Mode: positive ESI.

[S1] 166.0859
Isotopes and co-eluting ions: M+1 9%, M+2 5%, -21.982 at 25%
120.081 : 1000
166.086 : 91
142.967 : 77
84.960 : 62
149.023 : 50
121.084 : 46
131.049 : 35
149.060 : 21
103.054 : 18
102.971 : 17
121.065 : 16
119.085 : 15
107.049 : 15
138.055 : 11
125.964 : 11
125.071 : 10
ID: Ion formula C9H12NO2+; adduct and structure open. Class: Carboxylic acids and derivatives. Observed at 685 s. Collision energy 30.

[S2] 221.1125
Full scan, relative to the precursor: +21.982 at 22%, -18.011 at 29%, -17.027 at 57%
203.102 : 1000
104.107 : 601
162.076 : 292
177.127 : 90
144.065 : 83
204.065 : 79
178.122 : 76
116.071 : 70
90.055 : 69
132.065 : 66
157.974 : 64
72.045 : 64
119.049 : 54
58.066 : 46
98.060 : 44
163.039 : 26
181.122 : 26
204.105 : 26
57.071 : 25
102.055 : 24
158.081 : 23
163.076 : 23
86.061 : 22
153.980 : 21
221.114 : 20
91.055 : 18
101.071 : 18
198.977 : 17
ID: Peaks explained: 203.102 C8H15N2O4+, 162.076 C6H12NO4+, 144.065 C6H10NO3+, 104.107 C5H14NO+. Likely formula C8H16N2O5 ([M+H]+, ion C8H17N2O5+). Observed at 663 s. Collision energy 30.
Possible structures for C8H16N2O5 [M+H]+ (probability): 5-amino-2-(2,3-dihydroxypropylamino)-5-oxopentanoic acid, NC(=O)CCC(NCC(O)CO)C(=O)O (0.08) | CC(NC(CCC(N)=O)C(=O)O)C(O)O (0.06) | something else (0.86)

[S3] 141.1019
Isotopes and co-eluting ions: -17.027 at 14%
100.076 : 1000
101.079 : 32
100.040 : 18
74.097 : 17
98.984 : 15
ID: Ion formula C7H13N2O+; adduct and structure open. Observed at 686 s. Collision energy 30.

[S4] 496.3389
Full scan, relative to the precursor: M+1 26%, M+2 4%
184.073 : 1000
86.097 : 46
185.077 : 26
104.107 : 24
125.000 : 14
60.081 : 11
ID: Fragments: 184.073 C5H15NO4P+, 86.097 C5H12N+. Lipid: LPC 16:0 (C24H50NO7P, [M+H]+). Branching and the place of the chain on the backbone are not determined. Observed at 663 s. Collision energy 30.

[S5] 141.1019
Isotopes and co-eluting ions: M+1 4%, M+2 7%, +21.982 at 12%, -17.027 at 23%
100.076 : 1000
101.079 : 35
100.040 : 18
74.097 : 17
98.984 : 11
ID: Ion formula C7H13N2O+; adduct and structure open. Observed at 661 s. Collision energy 30.

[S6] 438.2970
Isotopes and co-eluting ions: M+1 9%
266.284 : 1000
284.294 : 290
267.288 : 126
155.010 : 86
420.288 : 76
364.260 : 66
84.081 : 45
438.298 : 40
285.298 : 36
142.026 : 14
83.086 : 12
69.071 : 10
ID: Assigned ions: 284.294 C18H38NO+, 266.284 C18H36N+, 155.010 C3H8O5P+. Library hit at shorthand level: LPE O-16:1 | C21H44NO6P | [M+H]+. Belongs to ether lysophosphatidylethanolamine. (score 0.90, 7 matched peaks). Observed at 670 s. Collision energy 30.

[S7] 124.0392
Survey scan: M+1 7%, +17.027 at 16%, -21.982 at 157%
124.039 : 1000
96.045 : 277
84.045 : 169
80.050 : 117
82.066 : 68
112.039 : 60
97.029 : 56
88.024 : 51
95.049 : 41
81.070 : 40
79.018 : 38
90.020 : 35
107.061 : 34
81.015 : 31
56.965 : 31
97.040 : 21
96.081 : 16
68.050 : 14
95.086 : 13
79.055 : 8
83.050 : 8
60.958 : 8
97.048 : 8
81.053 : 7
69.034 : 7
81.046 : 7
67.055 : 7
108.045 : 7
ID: Peaks explained: 97.029 C5H5O2+, 96.045 C5H6NO+, 80.050 C5H6N+. Ion formula C6H6NO2+; adduct and structure open. Observed at 671 s. Collision energy 30.
Possible structures for C6H5NO2 [M+H]+ (probability): nicotinic acid, O=C(O)c1cccnc1 (0.30) | something else (0.70)

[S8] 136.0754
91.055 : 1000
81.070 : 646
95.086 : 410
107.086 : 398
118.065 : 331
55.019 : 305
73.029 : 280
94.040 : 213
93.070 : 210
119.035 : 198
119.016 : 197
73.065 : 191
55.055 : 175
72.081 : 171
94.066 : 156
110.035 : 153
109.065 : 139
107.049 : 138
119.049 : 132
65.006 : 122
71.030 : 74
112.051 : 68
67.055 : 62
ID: Peaks explained: 118.065 C8H8N+, 91.055 C7H7+, 81.070 C6H9+, 55.019 C3H3O+. Ion formula C8H10NO+; adduct and structure open. Observed at 662 s. Collision energy 30.

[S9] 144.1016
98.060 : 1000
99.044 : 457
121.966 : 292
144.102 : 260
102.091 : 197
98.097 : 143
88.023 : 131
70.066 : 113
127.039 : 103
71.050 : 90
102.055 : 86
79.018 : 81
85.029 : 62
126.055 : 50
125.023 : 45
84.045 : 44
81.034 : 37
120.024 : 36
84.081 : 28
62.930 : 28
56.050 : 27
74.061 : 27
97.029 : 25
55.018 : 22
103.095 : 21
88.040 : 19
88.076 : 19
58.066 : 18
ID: Main product ions: 102.091 C5H12NO+, 99.044 C5H7O2+, 98.097 C6H12N+, 98.060 C5H8NO+, 71.050 C4H7O+, 70.066 C4H8N+. Ion formula C7H14NO2+; adduct and structure open. Observed at 682 s. Collision energy 30.

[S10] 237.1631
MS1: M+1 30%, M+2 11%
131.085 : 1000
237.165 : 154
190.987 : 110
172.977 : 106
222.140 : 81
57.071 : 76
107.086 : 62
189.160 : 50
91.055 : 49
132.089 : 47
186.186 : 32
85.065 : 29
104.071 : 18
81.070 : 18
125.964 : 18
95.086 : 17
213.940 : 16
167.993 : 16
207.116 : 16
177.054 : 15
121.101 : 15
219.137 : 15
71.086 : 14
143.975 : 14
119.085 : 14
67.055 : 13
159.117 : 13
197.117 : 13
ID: Main product ions: 131.085 C10H11+, 57.071 C4H9+. Ion formula C18H21+; adduct and structure open. Observed at 666 s. Collision energy 30.
Possible structures (probability): 1,1-bis(3,5-dimethylphenyl)ethanol, Cc1cc(C)cc(C(C)(O)c2cc(C)cc(C)c2)c1 as [M+H-H2O]+ (0.08) | 4-[1-(3,4-dimethylphenyl)ethenyl]-1,2-dimethylbenzene, C=C(c1ccc(C)c(C)c1)c1ccc(C)c(C)c1 as [M+H]+ (0.05) | 1-[1-(3,5-dimethylphenyl)ethenyl]-3,5-dimethylbenzene, C=C(c1cc(C)cc(C)c1)c1cc(C)cc(C)c1 as [M+H]+ (0.04) | 1,1-bis(2,5-dimethylphenyl)ethanol, Cc1ccc(C)c(C(C)(O)c2cc(C)ccc2C)c1 as [M+H-H2O]+ (0.03) | something else (0.80)

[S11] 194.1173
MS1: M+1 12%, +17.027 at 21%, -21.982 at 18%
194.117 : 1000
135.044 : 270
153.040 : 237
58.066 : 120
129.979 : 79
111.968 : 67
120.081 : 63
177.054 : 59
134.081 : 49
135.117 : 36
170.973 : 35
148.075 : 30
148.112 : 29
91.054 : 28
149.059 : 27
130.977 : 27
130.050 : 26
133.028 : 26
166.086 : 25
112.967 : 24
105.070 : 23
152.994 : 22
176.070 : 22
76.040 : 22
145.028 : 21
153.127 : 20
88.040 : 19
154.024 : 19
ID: Fragments: 135.044 C8H7O2+, 58.066 C3H8N+. Ion formula C11H16NO2+; adduct and structure open. Observed at 678 s. Collision energy 30.

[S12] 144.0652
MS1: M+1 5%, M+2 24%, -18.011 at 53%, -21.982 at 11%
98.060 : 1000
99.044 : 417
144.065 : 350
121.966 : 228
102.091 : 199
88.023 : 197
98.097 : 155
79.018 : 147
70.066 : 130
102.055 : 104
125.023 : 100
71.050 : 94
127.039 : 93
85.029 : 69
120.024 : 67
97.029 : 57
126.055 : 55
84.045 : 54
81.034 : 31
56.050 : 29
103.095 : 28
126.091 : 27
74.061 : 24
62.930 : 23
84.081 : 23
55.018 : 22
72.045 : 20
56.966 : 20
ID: Fragments: 99.044 C5H7O2+, 98.060 C5H8NO+. Ion formula C6H10NO3+; adduct and structure open. Observed at 664 s. Collision energy 30.

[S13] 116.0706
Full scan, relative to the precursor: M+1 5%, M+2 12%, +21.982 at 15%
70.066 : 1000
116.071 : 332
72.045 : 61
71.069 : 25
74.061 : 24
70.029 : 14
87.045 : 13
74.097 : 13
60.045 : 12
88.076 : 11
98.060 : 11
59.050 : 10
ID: Fragments: 72.045 C3H6NO+, 70.066 C4H8N+. Ion formula C5H10NO2+; adduct and structure open. Class: Carboxylic acids and derivatives. Observed at 670 s. Collision energy 30.

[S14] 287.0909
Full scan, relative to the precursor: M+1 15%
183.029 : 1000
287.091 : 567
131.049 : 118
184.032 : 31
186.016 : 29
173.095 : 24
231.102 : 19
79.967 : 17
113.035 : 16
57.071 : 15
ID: Fragments: 183.029 C8H7O5+, 131.049 C9H7O+. Likely formula C16H14O5 ([M+H]+, ion C16H15O5+). Observed at 664 s. Collision energy 30.

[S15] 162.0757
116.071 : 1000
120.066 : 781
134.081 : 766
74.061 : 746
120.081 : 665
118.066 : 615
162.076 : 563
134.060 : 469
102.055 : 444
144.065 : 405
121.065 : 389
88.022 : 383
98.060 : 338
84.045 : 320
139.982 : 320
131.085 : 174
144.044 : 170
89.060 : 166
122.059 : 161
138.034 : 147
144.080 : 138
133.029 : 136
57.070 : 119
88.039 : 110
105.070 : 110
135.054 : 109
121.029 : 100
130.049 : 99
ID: Assigned ions: 134.081 C5H12NO3+, 120.066 C4H10NO3+, 116.071 C5H10NO2+. Likely formula C6H11NO4 ([M+H]+, ion C6H12NO4+). Class: Carboxylic acids and derivatives. Observed at 680 s. Collision energy 30.

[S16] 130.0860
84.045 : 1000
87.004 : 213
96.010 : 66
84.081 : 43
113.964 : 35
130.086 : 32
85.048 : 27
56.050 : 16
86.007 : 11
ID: Fragment formulas: 84.081 C5H10N+, 84.045 C4H6NO+. Ion formula C6H12NO2+; adduct and structure open. Observed at 680 s. Collision energy 30.

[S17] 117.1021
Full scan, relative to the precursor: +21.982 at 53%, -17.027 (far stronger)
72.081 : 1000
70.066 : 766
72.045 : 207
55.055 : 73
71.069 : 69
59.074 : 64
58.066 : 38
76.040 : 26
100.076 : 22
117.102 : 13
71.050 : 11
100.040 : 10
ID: Fragment formulas: 72.081 C4H10N+, 72.045 C3H6NO+, 70.066 C4H8N+, 55.055 C4H7+. Ion formula C5H13N2O+; adduct and structure open. Observed at 665 s. Collision energy 30.

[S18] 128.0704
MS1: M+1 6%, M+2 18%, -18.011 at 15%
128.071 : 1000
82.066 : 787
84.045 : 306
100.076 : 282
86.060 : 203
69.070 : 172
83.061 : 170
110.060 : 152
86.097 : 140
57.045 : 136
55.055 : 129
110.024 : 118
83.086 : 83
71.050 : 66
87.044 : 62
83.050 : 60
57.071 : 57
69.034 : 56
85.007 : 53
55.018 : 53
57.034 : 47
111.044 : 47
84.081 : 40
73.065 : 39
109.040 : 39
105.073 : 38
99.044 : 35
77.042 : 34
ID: Assigned ions: 110.060 C6H8NO+, 100.076 C5H10NO+, 86.060 C4H8NO+, 84.045 C4H6NO+, 82.066 C5H8N+, 69.070 C5H9+. Ion formula C6H10NO2+; adduct and structure open. Observed at 665 s. Collision energy 30.

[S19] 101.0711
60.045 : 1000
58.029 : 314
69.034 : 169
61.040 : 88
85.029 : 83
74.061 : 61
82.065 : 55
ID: Ion formula C4H9N2O+; adduct and structure open. Observed at 660 s. Collision energy 30.

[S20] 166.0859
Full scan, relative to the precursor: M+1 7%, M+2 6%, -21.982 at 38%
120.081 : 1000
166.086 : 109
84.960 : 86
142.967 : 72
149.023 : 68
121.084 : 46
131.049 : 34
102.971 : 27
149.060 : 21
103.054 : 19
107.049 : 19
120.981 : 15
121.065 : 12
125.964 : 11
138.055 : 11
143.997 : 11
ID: Ion formula C9H12NO2+; adduct and structure open. Class: Carboxylic acids and derivatives. Observed at 661 s. Collision energy 30.

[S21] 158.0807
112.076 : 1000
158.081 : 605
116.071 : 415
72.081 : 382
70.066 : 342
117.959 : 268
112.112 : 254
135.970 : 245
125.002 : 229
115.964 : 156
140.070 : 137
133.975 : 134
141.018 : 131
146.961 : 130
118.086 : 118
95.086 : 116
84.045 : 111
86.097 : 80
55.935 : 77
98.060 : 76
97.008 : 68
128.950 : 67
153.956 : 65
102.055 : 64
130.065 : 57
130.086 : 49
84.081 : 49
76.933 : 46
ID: Assigned ions: 116.071 C5H10NO2+, 112.076 C6H10NO+. Ion formula C7H12NO3+; adduct and structure open. Class: Carboxylic acids and derivatives. Observed at 665 s. Collision energy 30.
Possible structures for C7H11NO3 [M+H]+ (probability): N-acetylproline, CC(=O)N1CCCC1C(=O)O (0.21) | something else (0.79)

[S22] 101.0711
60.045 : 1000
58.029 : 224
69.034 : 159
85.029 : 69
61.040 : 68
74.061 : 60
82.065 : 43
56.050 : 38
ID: Peaks explained: 60.045 C2H6NO+, 58.029 C2H4NO+. Ion formula C4H9N2O+; adduct and structure open. Observed at 684 s. Collision energy 30.

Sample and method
Source: Mus musculus
Instrument: Thermo Q Exactive Orbitrap
Material: kidney
Time: day 21 after surgery
Treatment: unilateral ischemia-reperfusion (UIR)
Strain: C57BL/6
Method: positive mode
Sample: chromatography: Reversed phase; ACQUITY UPLC® HSS T3 column
Dataset: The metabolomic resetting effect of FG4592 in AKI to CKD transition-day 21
